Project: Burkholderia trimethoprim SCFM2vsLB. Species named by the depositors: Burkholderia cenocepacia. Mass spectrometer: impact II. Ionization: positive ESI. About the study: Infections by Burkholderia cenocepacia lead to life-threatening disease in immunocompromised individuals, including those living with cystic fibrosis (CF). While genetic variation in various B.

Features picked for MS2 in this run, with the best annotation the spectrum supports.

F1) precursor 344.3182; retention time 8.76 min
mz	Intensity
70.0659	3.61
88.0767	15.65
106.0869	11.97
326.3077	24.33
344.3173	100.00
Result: Ion formula C20H42NO3+; adduct and structure open.
Peaks:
344.3173 precursor
326.3077 C20H40NO2+
106.0869 C4H12NO2+
88.0767 C4H10NO+
70.0659 C4H8N+
Chance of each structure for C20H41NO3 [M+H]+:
N,N-bis(2-hydroxyethyl)hexadecanamide, CCCCCCCCCCCCCCCC(=O)N(CCO)CCO: 23%
other: 77%

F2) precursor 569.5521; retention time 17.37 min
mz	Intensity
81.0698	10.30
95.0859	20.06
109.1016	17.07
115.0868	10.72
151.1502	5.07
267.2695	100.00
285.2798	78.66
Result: Ion formula C36H73O4+; adduct and structure open.
Peaks:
285.2798 C18H37O2+
267.2695 C18H35O+
151.1502 C11H19+
109.1016 C8H13+
95.0859 C7H11+
81.0698 C6H9+

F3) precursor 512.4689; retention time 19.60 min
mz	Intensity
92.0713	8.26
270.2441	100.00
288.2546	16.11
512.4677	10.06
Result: Ion formula probably C31H62NO4+.
Peaks:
512.4677 precursor
288.2546 C16H34NO3+
270.2441 C16H32NO2+
92.0713 C3H10NO2+

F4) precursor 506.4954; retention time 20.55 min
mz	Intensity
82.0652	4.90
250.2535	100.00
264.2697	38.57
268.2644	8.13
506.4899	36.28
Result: Likely formula C33H65NO3 ([M+H-H2O]+, ion C33H64NO2+). Class: Sphingolipids.
Peaks:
268.2644 C17H34NO+
264.2697 C18H34N+
250.2535 C17H32N+
82.0652 C5H8N+
